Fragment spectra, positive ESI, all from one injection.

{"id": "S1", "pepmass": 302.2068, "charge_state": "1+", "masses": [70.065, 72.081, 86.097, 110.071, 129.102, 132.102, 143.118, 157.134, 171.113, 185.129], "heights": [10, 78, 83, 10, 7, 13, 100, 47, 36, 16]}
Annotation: Likely formula C14H27N3O4 ([M+H]+, ion C14H28N3O4+). Retention time: 123 s.
Peak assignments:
- m/z 70.065 C4H8N+
- m/z 72.081 C4H10N+
- m/z 86.097 C5H12N+
- m/z 110.071 C5H8N3+ (C9H20O4 lost)
- m/z 129.102 C6H13N2O+ (C8H15NO3 lost)
- m/z 132.102 C6H14NO2+ (C8H14N2O2 lost)
- m/z 143.118 C7H15N2O+ (C7H13NO3 lost)
- m/z 157.134 C8H17N2O+ (C6H11NO3 lost)
- m/z 171.113 C8H15N2O2+ (C6H13NO2 lost)
- m/z 185.129 C9H17N2O2+ (C5H11NO2 lost)
Chance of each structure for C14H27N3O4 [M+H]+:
- Ala-Val-Ile, CCC(C)C(NC(=O)C(NC(=O)C(C)N)C(C)C)C(=O)O, p=17%
- Ala-Val-Leu, CC(C)CC(NC(=O)C(NC(=O)C(C)N)C(C)C)C(=O)O, p=12%
- none of these, p=71%

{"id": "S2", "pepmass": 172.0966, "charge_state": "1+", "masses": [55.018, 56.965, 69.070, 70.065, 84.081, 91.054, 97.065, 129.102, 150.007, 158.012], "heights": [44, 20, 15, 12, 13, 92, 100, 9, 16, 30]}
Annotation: Likely formula C8H13NO3 ([M+H]+, ion C8H14NO3+). Retention time: 127 s.
Peak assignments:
- m/z 55.018 C3H3O+ (C5H11NO2 lost)
- m/z 69.070 C5H9+ (C3H5NO3 lost)
- m/z 70.065 C4H8N+ (C4H6O3 lost)
- m/z 84.081 C5H10N+ (C3H4O3 lost)
- m/z 91.054 C7H7+ (CH7NO3 lost)
- m/z 97.065 C6H9O+ (C2H5NO2 lost)

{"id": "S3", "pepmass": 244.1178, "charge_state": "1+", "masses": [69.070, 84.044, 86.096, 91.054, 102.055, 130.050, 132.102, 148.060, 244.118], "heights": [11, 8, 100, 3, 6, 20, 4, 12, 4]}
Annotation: Likely formula C11H17NO5 ([M+H]+, ion C11H18NO5+). Class: Carboxylic acids and derivatives. Retention time: 121 s.
Peak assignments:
- m/z 69.070 C5H9+ (C6H9NO5 lost)
- m/z 84.044 C4H6NO+ (C7H12O4 lost)
- m/z 86.096 C5H12N+ (C6H6O5 lost)
- m/z 102.055 C4H8NO2+ (C7H10O3 lost)
- m/z 130.050 C5H8NO3+ (C6H10O2 lost)
- m/z 132.102 C6H14NO2+ (C5H4O3 lost)
- m/z 148.060 C5H10NO4+ (C6H8O lost)
- m/z 244.118 precursor
Chance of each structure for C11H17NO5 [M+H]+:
- 2-(hex-2-enoylamino)pentanedioic acid, CCCC=CC(=O)NC(CCC(=O)O)C(=O)O (in silico), p=11%
- none of these, p=89%

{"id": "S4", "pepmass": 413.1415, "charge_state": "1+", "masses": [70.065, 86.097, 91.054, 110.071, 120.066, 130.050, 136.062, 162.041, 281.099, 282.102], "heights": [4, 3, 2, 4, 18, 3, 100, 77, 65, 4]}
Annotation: Neutral formula C15H20N6O8 ([M+H]+); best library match N6-Threonylcarbamoyladenosine, SMILES CC(O)C(NC(=O)Nc1ncnc2c1ncn2C1OC(CO)C(O)C1O)C(=O)O. (Nucleosides, nucleotides, and analogues / Purine nucleosides). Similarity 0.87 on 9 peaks. Retention time: 113 s.
Peak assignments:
- m/z 120.066 C4H10NO3+ from *NC(C(=O)O)C(C)O
- m/z 136.062 C5H6N5+ protonated adenine
- m/z 162.041 C6H4N5O+
- m/z 281.099 C10H13N6O4+ from *n1cnc2c(NC(=O)NC(C(=O)O)C(C)O)ncnc21

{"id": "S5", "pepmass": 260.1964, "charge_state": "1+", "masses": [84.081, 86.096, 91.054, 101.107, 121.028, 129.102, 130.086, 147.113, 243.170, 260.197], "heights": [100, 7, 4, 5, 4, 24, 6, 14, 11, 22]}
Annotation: Neutral formula C12H25N3O3 ([M+H]+); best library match H-Lys-Leu-OH, SMILES CC(C)CC(NC(=O)C(N)CCCCN)C(=O)O. Alternative with the same formula: Lysyl-Isoleucine (CCC(C)C(NC(=O)C(N)CCCCN)C(=O)O). Class: Organic acids and derivatives > Carboxylic acids and derivatives. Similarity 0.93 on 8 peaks. Retention time: 138 s.
Peak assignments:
- m/z 84.081 C5H10N+ (C7H16N2O3 lost)
- m/z 86.096 C5H12N+ (C7H14N2O3 lost)
- m/z 101.107 C5H13N2+ (C7H13NO3 lost)
- m/z 129.102 C6H13N2O+ (C6H13NO2 lost)
- m/z 130.086 C6H12NO2+ (C6H14N2O lost)
- m/z 147.113 C6H15N2O2+ (C6H11NO lost)
- m/z 243.170 C12H23N2O3+ (NH3 lost)
- m/z 260.197 precursor

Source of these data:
Species: Homo sapiens
Instrument: Q Exactive
Study design: Untargeted metabolomics of stool from healthy participants, part of a study of eating behavior development.
Run details: method: C18 RP-UHPLC, Q Exactive, positive mode; extract: ethanol-water (9:1); clinical group: healthy; material: stool
Data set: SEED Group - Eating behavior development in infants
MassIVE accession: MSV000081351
